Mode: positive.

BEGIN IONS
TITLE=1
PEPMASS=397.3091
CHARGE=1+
397.3080 69 precursor
379.2975 23 C27H39O+ (H2O lost)
283.2410 21 C21H31+ (C6H10O2 lost)
271.2050 10 C19H27O+ (C8H14O lost)
254.1978 13
253.1943 100 C19H25+ (C8H16O2 lost)
215.1787 37 C16H23+ (C11H18O2 lost)
213.1630 13 C16H21+ (C11H20O2 lost)
201.1631 9 C15H21+ (C12H20O2 lost)
200.0911 11
199.1478 10 C15H19+ (C12H22O2 lost)
181.1217 14 C11H17O2+
175.1477 9 C13H19+
173.1319 11 C13H17+
171.1164 11 C13H15+
161.1320 30 C12H17+
159.1164 20 C12H15+
157.1007 13 C12H13+
149.1320 14 C11H17+
147.1163 31 C11H15+
145.1008 16 C11H13+
143.0851 11 C11H11+
135.1164 17 C10H15+
133.1008 10 C10H13+
123.1163 9 C9H15+
121.1007 12
119.0852 17 C9H11+
109.1009 20 C8H13+
107.0851 12 C8H11+
105.0696 12 C8H9+
99.0801 10 C6H11O+
97.0645 11 C6H9O+
95.0852 15 C7H11+
93.0696 8 C7H9+
81.0697 20 C6H9+
69.0698 48 C5H9+
END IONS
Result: The ion is C27H41O2+. tR 507 s.

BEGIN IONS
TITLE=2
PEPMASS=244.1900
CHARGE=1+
244.1895 15 precursor
227.1633 6 C13H23O3+ (NH3 lost)
226.1794 19 C13H24NO2+ (H2O lost)
209.1529 7 C13H21O2+ (H2O + NH3 lost)
198.1846 11 C12H24NO+ (CH2O2 lost)
182.1613 5
181.1581 77 C12H21O+ (CH5NO2 lost)
180.1741 6 C12H22N+ (CH2O2 + H2O lost)
173.1319 5 C13H17+ (H9NO3 lost)
164.1511 6
163.1476 100 C12H19+ (CH7NO3 lost)
139.1114 4 C9H15O+ (C4H11NO2 lost)
135.1163 8 C10H15+ (C3H11NO3 lost)
133.1008 7
125.0957 8 C8H13O+ (C5H13NO2 lost)
123.1163 6 C9H15+ (C4H11NO3 lost)
121.1008 35
111.1165 10
111.0801 16 C7H11O+ (C6H15NO2 lost)
109.1008 8 C8H13+ (C5H13NO3 lost)
107.0852 29 C8H11+ (C5H15NO3 lost)
100.0754 5 C5H10NO+ (C8H16O2 lost)
99.0801 6
97.1009 67 C7H13+ (C6H13NO3 lost)
97.0645 13 C6H9O+ (C7H17NO2 lost)
95.0852 32 C7H11+ (C6H15NO3 lost)
93.0696 16 C7H9+ (C6H17NO3 lost)
85.0645 8 C5H9O+ (C8H17NO2 lost)
83.0852 68 C6H11+ (C7H15NO3 lost)
81.0697 54 C6H9+ (C7H17NO3 lost)
79.0540 4 C6H7+ (C7H19NO3 lost)
71.0854 10 C5H11+ (C8H15NO3 lost)
69.0698 31 C5H9+ (C8H17NO3 lost)
67.0541 16 C5H7+ (C8H19NO3 lost)
57.0700 12 C4H9+ (C9H17NO3 lost)
55.0544 20 C4H7+ (C9H19NO3 lost)
END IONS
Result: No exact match. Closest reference: Brassylic acid, O=C(O)CCCCCCCCCCCC(=O)O ([M+H]+ 245.1747), shifted by -0.9840 (+HN -O). Likely C13H25NO3, observed as [M+H]+. Suggests O replaced by NH (such as acid to amide). The scaffold is a hypothesis. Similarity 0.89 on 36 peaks. tR 509 s.

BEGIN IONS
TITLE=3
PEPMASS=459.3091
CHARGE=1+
317.2094 6 C20H29O3+ (C8H14O2 lost)
315.2301 11 C21H31O2+ (C7H12O3 lost)
309.2789 7 C20H37O2+ (C8H6O3 lost)
285.1844 10 C19H25O2+ (C9H18O3 lost)
179.0697 46 C10H11O3+
161.1318 6 C12H17+
161.0592 26 C10H9O2+
149.1320 8 C11H17+
147.1164 7 C11H15+
145.1009 5 C11H13+
137.0229 100 C7H5O3+
135.1165 7 C10H15+
133.1008 8 C10H13+
133.0643 8 C9H9O+
125.1321 9 C9H17+
123.1164 11 C9H15+
123.0073 11
121.1008 9
119.0852 7 C9H11+
109.1009 14 C8H13+
109.0281 55 C6H5O2+
107.0852 13 C8H11+
105.0695 9 C8H9+
97.1009 6 C7H13+
95.0853 25 C7H11+
93.0696 9 C7H9+
85.0645 19 C5H9O+
83.0852 24 C6H11+
83.0489 18 C5H7O+
81.0697 30 C6H9+
81.0333 6 C5H5O+
69.0698 69 C5H9+
69.0334 12 C4H5O+
67.0541 20 C5H7+
57.0700 15 C4H9+
55.0544 10 C4H7+
END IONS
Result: The ion is C28H43O5+. tR 509 s.

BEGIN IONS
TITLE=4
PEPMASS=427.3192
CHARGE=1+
409.3098 13 C28H41O2+ (H2O lost)
399.3247 4
381.3145 8
367.2612 16
349.2513 14
285.1840 9
267.1737 13 C19H23O+ (C9H20O2 lost)
213.1266 7 C15H17O+
191.1061 15 C12H15O2+
189.0905 8 C12H13O2+
185.1319 5 C14H17+
173.0956 8 C12H13O+
163.1475 5 C12H19+
161.1321 6 C12H17+
161.0957 7 C11H13O+
159.1166 5 C12H15+
149.1321 6 C11H17+
147.1163 8 C11H15+
145.1009 7 C11H13+
135.1164 7 C10H15+
133.1009 7 C10H13+
125.1322 8
123.1164 6 C9H15+
121.1008 7
119.0853 7 C9H11+
109.1008 9 C8H13+
107.0852 14 C8H11+
105.0696 5 C8H9+
95.0853 14 C7H11+
93.0696 9 C7H9+
83.0853 28 C6H11+
81.0697 13 C6H9+
69.0698 100 C5H9+
67.0541 5 C5H7+
57.0700 16 C4H9+
55.0544 6 C4H7+
END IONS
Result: Level 3: related to the [M+H]+ ion of Ergosterol peroxide, CC(C)C(C)C=CC(C)C1CCC2C1(C)CCC1C23C=CC2(CC(O)CCC12C)OO3, with -H2 (-2.0157 Da). Formula C28H42O3, [M+H]+. The formula is firmer than the structure. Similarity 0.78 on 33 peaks. tR 510 s.

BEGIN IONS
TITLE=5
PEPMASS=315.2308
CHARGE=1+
315.2306 100 precursor
245.1526 2 C16H21O2+ (C5H10 lost)
227.1422 2 C16H19O+ (C5H12O lost)
199.1475 4 C15H19+ (C6H12O2 lost)
191.1060 3 C12H15O2+ (C9H16 lost)
189.0905 2 C12H13O2+ (C9H18 lost)
185.1319 2 C14H17+ (C7H14O2 lost)
173.0955 3 C12H13O+ (C9H18O lost)
171.1160 2 C13H15+ (C8H16O2 lost)
163.1476 2 C12H19+ (C9H12O2 lost)
159.1163 2 C12H15+ (C9H16O2 lost)
157.1008 3 C12H13+ (C9H18O2 lost)
149.1320 12 C11H17+ (C10H14O2 lost)
147.1163 4 C11H15+ (C10H16O2 lost)
145.1006 4 C11H13+ (C10H18O2 lost)
143.0851 3 C11H11+ (C10H20O2 lost)
135.1164 3 C10H15+ (C11H16O2 lost)
133.1009 3 C10H13+ (C11H18O2 lost)
131.0851 3 C10H11+ (C11H20O2 lost)
125.1321 2 C9H17+ (C12H14O2 lost)
123.1162 2 C9H15+ (C12H16O2 lost)
121.1008 6
119.0852 3 C9H11+ (C12H20O2 lost)
109.1008 3 C8H13+
107.0852 8 C8H11+
105.0695 3 C8H9+
97.1008 2 C7H13+
95.0852 7 C7H11+
93.0696 8 C7H9+
83.0852 10 C6H11+
81.0696 6 C6H9+
71.0854 3 C5H11+
69.0698 37 C5H9+
67.0541 2 C5H7+
57.0700 8 C4H9+
55.0544 3 C4H7+
END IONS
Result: The ion is C21H31O2+. tR 510 s.

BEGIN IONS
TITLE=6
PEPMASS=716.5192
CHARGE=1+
576.5046 5
575.5012 24 C37H67O4+ (C2H8NO4P lost)
574.4879 2
337.2724 5 C21H37O3+
314.2757 3
313.2726 26 C19H37O3+
307.2815 11
306.2781 100 C20H36NO+
283.2816 2
282.2783 21 C18H36NO+
263.2366 1
239.2359 2
137.1322 1
135.1165 1
133.1008 1
123.1165 3
121.1009 2
119.0848 1
109.1009 6 C8H13+
107.0852 2
98.0596 1
97.1009 3
95.0853 11 C7H11+
93.0696 2
85.1009 5 C6H13+
83.0852 5 C6H11+
81.0697 11 C6H9+
79.0539 1
71.0854 7 C5H11+
69.0698 5 C5H9+
67.0542 7 C5H7+
57.0700 9 C4H9+
57.0337 1
55.0544 2
END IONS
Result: Lipid PE 34:2 (C39H74NO8P, [M+H]+); chains and positions are not fixed. tR 511 s.

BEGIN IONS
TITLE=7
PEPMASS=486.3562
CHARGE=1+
333.2411 6 C21H33O3+ (C9H15NO lost)
316.2339 13
315.2307 100 C21H31O2+ (C9H17NO2 lost)
245.1528 7 C16H21O2+
231.1374 3
227.1421 3
219.2101 8 C16H27+
199.1477 3
191.1061 14 C12H15O2+
185.1319 2
173.0955 4
163.1476 4 C12H19+
150.1353 2
149.1321 26 C11H17+
147.1163 4
145.1009 3
135.1164 4
133.1006 2
131.0851 2
127.0749 3
125.1321 8 C9H17+
123.1166 2
121.1007 4
119.0852 1
109.1008 3
109.0645 13 C7H9O+
107.0852 5 C8H11+
97.1010 2
95.0853 6 C7H11+
93.0696 4 C7H9+
83.0853 10 C6H11+
81.0696 3
71.0854 2
69.0698 23 C5H9+
67.0542 2
57.0700 6 C4H9+
END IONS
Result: Best ion formula, uncertain: C30H48NO4+. Another ion of the same compound would help confirm this. tR 511 s.

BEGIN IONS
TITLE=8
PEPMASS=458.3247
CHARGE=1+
316.2341 14
315.2307 100 C21H31O2+ (C7H13NO2 lost)
310.2811 7
309.2777 64 C20H37O2+ (C8H7NO2 lost)
245.1529 8 C16H21O2+
219.2103 8 C16H27+
191.1062 17 C12H15O2+
179.0694 10 C10H11O3+
163.1475 8 C12H19+
149.1320 35 C11H17+
147.1163 9 C11H15+
139.0748 5 C8H11O2+
137.0229 20 C7H5O3+
135.1164 10 C10H15+
133.1010 8 C10H13+
127.0751 6 C7H11O2+
125.1322 9 C9H17+
123.1164 11 C9H15+
121.1007 12
119.0853 6 C9H11+
109.1010 14 C8H13+
109.0645 18 C7H9O+
109.0280 11 C6H5O2+
107.0852 12 C8H11+
105.0695 5 C8H9+
97.1009 7 C7H13+
95.0852 26 C7H11+
93.0697 12 C7H9+
85.0647 7 C5H9O+
83.0853 21 C6H11+
83.0489 6 C5H7O+
81.0697 26 C6H9+
69.0698 61 C5H9+
67.0542 11 C5H7+
57.0700 13 C4H9+
55.0544 7 C4H7+
END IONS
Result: The ion is C28H44NO4+. tR 511 s.

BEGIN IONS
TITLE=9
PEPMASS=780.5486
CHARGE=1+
780.5478 9 precursor
722.4772 2
721.4744 8 C39H71NaO8P+ (C3H9N lost)
598.4865 3
597.4830 12
575.5012 4
188.0077 2
185.0763 3
184.0728 100
146.9813 44 C2H5NaO4P+
124.9994 5
123.1164 1
109.1008 3
104.1067 1
97.1009 1
95.0852 5 C7H11+
86.0961 30 C5H12N+
85.1009 2
83.0853 2
81.0696 5 C6H9+
71.0854 3
71.0728 2
69.0698 2
67.0541 3
60.0808 2
57.0700 3
END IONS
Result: The ion is C42H80NNaO8P+. tR 512 s.

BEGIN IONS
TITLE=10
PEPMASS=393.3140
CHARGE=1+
393.3129 50 precursor
375.3033 12 C28H39+ (H2O lost)
269.1891 10 C19H25O+ (C9H16 lost)
268.1805 9
267.1731 10 C19H23O+ (C9H18 lost)
251.1787 11 C19H23+ (C9H18O lost)
249.1631 11 C19H21+ (C9H20O lost)
227.1426 5 C16H19O+ (C12H22 lost)
213.1631 11 C16H21+ (C12H20O lost)
209.1320 6 C16H17+ (C12H24O lost)
197.1320 6 C15H17+ (C13H24O lost)
196.0964 8
182.1173 8
175.1112 8 C12H15O+
173.0956 10 C12H13O+
157.1007 14 C12H13+
155.0849 10 C12H11+
154.0492 8
150.0263 6
149.0229 10
131.0851 9 C10H11+
125.1321 8 C9H17+
123.1164 5 C9H15+
109.1009 10 C8H13+
107.0852 7 C8H11+
105.0695 6 C8H9+
95.0853 13 C7H11+
93.0697 6 C7H9+
83.0853 27 C6H11+
81.0697 16 C6H9+
71.0854 6 C5H11+
70.0731 5
69.0698 100 C5H9+
67.0542 5 C5H7+
57.0700 18 C4H9+
55.0544 6 C4H7+
END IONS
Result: The ion is C28H41O+. tR 512 s.

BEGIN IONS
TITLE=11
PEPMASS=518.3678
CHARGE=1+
427.2672 16
371.2052 6
325.1991 4
298.1358 3
297.1322 42
279.1213 3
269.1375 6 C14H21O5+
259.0800 7 C11H15O7+
251.1268 17 C14H19O4+
242.0732 6
241.0699 100 C11H13O6+
240.0579 5
239.0535 6 C11H11O6+
223.1313 3
223.0956 3
223.0594 38 C11H11O5+
213.0751 28 C10H13O5+
197.0802 37 C10H13O4+
196.0683 4
195.0646 60 C10H11O4+
184.0729 4
179.0697 12 C10H11O3+
177.0538 7 C10H9O3+
169.0853 15 C9H13O3+
169.0490 52 C8H9O4+
167.0699 18 C9H11O3+
155.0699 5 C8H11O3+
151.0748 39 C9H11O2+
150.0628 4
149.0592 20 C9H9O2+
141.0543 8 C7H9O3+
123.0800 8 C8H11O+
121.0643 5 C8H9O+
95.0852 3
81.0693 3
57.0700 4
END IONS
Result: Likely formula C27H48O8 ([M+NH4]+, ion C27H52NO8+). tR 513 s.

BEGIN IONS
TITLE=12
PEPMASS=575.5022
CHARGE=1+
575.5012 94 precursor
279.2305 4 C18H31O2+
263.2346 8
262.2516 5
239.2357 9 C16H31O+
175.1477 5 C13H19+
163.0385 10 C9H7O3+
161.1319 6 C12H17+
151.1475 4 C11H19+
149.1319 5 C11H17+
147.1164 12 C11H15+
137.1320 9 C10H17+
135.1164 10 C10H15+
133.1008 11 C10H13+
123.1164 28 C9H15+
121.1008 14
119.0851 9 C9H11+
111.1162 4 C8H15+
109.1009 45 C8H13+
107.0852 12 C8H11+
105.0696 7 C8H9+
99.0801 4
97.1009 18 C7H13+
95.0852 99 C7H11+
93.0696 20 C7H9+
91.0540 9 C7H7+
85.1009 28 C6H13+
83.0853 32 C6H11+
81.0696 100 C6H9+
79.0540 12 C6H7+
74.0962 6
71.0854 51 C5H11+
69.0698 28 C5H9+
67.0542 72 C5H7+
57.0700 57 C4H9+
55.0544 16 C4H7+
END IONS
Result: The ion is C37H67O4+. Class: Glycerolipids. tR 513 s.

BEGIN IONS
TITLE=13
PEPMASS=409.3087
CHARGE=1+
409.3087 31 precursor
391.2981 6 C28H39O+ (H2O lost)
321.2200 3
285.1836 2
284.1761 2
279.2099 2
267.1736 11 C19H23O+ (C9H18O lost)
266.1641 1
265.1582 5 C19H21O+ (C9H20O lost)
249.1627 6 C19H21+ (C9H20O2 lost)
239.1418 2
225.1624 2
225.1270 3
223.1473 3
213.1272 3
211.1118 2
197.1321 2
195.1162 3
183.1165 7 C14H15+
173.0956 3
171.1161 7 C13H15+
171.0798 2
157.1005 2
155.0851 4 C12H11+
125.1321 28 C9H17+
123.1166 2
109.1008 5 C8H13+
107.0853 1
95.0852 4 C7H11+
83.0853 28 C6H11+
81.0696 5 C6H9+
70.0731 3
69.0698 100 C5H9+
67.0541 3
57.0700 18 C4H9+
55.0544 4
END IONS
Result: The ion is C28H41O2+. tR 515 s.
Candidates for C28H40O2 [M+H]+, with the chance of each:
Tricholimbrin C, Cc1c2c(cc3c1CCC1(C)C3C(=O)CC1C(C)C=CC(C)C(C)C)CCC(O)C2, p=0.08
Citreoanthrasteroide A, Cc1c2c(cc3c1C(=O)CC1(C)C3CCC1C(C)C=CC(C)C(C)C)CCC(O)C2, p=0.03
none of these, p=0.89

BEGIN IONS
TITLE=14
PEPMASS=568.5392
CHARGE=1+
568.5388 68 precursor
551.5153 3
550.5280 2
456.4506 1
439.4245 1
382.3666 5 C24H48NO2+ (C10H22N2O lost)
368.3511 2
184.1691 3
171.1569 5
170.1534 100 C10H20NO+
156.1379 3
113.0957 4 C7H13O+
85.1009 1
72.0806 3
END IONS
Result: Best ion formula, uncertain: C34H70N3O3+. Another ion of the same compound would help confirm this. tR 520 s.

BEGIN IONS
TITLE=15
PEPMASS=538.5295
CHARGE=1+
538.5292 100 precursor
521.5054 4
520.5167 3 C33H66N3O+ (H2O lost)
366.3708 3 C24H48NO+ (C9H20N2O lost)
352.3570 4 C23H46NO+ (C10H22N2O lost)
338.3401 5 C22H44NO+
307.2627 1
300.2893 1
282.2779 4 C18H36NO+
255.2423 1
254.1370 2
241.2273 1
236.1281 3
233.0413 5
191.1067 1
185.1727 3
184.1691 55 C11H22NO+
171.1564 2
170.1535 46 C10H20NO+
157.1412 2
156.1379 43 C9H18NO+
127.1114 2 C8H15O+
123.1161 1
113.0958 2
112.1118 2 C7H14N+
109.1009 1
99.0798 1
97.1009 1
95.0851 1
89.0594 1
87.0438 13 C4H7O2+
85.1009 2
81.0696 2
72.0807 4 C4H10N+
71.0852 3 C5H11+
57.0700 3 C4H9+
END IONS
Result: Likely formula C33H67N3O2 ([M+H]+, ion C33H68N3O2+). tR 520 s.

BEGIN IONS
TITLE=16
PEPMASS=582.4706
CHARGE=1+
582.4704 34 precursor
394.3664 5 C25H48NO2+ (C9H16O4 lost)
369.3542 13
368.3508 100 C23H46NO2+
328.3198 2
312.2968 5
311.2933 53 C20H39O2+
183.1568 4
182.1534 8 C11H20NO+
133.0492 2
128.1066 2
124.1199 2
123.1164 36 C9H15+
115.0386 9 C5H7O3+
102.0911 36 C5H12NO+
95.0853 3
84.0805 7 C5H10N+
81.0696 14 C6H9+
71.0854 1
67.0542 2
62.0601 4 C2H8NO+
60.0444 1
57.0700 3
END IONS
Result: The ion is C34H64NO6+. tR 522 s.

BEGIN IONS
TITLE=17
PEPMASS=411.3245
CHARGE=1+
411.3243 100 precursor
394.2724 2
393.3130 3 C28H41O+ (H2O lost)
353.2823 4 C25H37O+ (C3H6O lost)
341.2463 3 C23H33O2+ (C5H10 lost)
287.1994 4 C19H27O2+ (C9H16 lost)
285.1839 5 C19H25O2+ (C9H18 lost)
269.1891 6 C19H25O+ (C9H18O lost)
267.1737 3 C19H23O+ (C9H20O lost)
245.1532 2 C16H21O2+ (C12H22 lost)
214.1068 8
205.1217 2
191.1062 13 C12H15O2+
182.1171 5
175.1114 2 C12H15O+
173.0956 8 C12H13O+
161.0956 3 C11H13O+
149.1320 3 C11H17+
147.1162 2
145.1007 3 C11H13+
135.1164 2 C10H15+
135.0801 5 C9H11O+
125.1322 5 C9H17+
123.1165 4 C9H15+
121.1008 3
121.0645 4 C8H9O+
109.1009 8 C8H13+
107.0852 5 C8H11+
97.1009 2 C7H13+
95.0852 5 C7H11+
93.0697 3 C7H9+
83.0853 16 C6H11+
81.0697 5 C6H9+
69.0698 56 C5H9+
57.0700 11 C4H9+
55.0544 3 C4H7+
END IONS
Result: Likely formula C28H42O2 ([M+H]+, ion C28H43O2+). Class: Steroids and steroid derivatives. tR 525 s.
Candidates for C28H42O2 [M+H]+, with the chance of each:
cyathisterone, CC(C)C(C)C=CC(C)C1CCC2C3=CC(=O)C4CC(=O)CCC4(C)C3CCC21C, p=0.08
CC(C)C(C)C=CC(C)C1CCC2C3=CC=C4CC(O)CCC4(C)C3C(=O)CC21C, p=0.04
none of these, p=0.88

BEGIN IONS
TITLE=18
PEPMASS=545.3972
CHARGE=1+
528.3895 8
527.3861 49 C29H55N2O4S+ (H2O lost)
416.3370 12
415.3337 100 C23H47N2O2S+ (C6H10O3 lost)
339.3076 7
338.3041 68 C21H40NO2+
296.2936 8 C19H38NO+
267.2674 14 C18H35O+
261.1260 17
243.1154 3
184.0966 6 C9H14NO3+
159.0581 7 C6H11N2OS+
149.0739 96 C5H13N2OS+
142.0858 6 C7H12NO2+
132.0474 22 C5H10NOS+
131.0634 16 C5H11N2S+
123.1164 4
120.0474 5 C4H10NOS+
114.0369 10 C5H8NS+
111.1166 3
109.1009 7 C8H13+
102.0369 19 C4H8NS+
99.0549 3
97.1009 6 C7H13+
95.0853 10 C7H11+
88.0212 4
85.1009 7 C6H13+
83.0853 5 C6H11+
81.0697 6 C6H9+
78.0370 13 C2H8NS+
72.0442 17 C3H6NO+
71.0854 9 C5H11+
69.0698 3
67.0541 3
61.0106 3
57.0700 9 C4H9+
END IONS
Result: Likely formula C29H56N2O5S ([M+H]+, ion C29H57N2O5S+). Class: Fatty Acyls. tR 526 s.
Candidates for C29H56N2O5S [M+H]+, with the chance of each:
CCCCCCCCCCCCCCCCCC(=O)SCCNC(=O)CCNC(=O)C(O)C(C)(C)CO (in silico), p=0.21
none of these, p=0.79

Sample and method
Organism or sample type: Alternaria
Mass spectrometer: Q Exactive
Study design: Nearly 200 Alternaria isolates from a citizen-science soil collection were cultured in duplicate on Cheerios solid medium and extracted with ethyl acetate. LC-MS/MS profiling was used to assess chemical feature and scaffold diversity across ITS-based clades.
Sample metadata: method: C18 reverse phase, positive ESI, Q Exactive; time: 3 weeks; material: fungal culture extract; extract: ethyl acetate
Title: Chemical and Genetic Fungal Diversity
Accession: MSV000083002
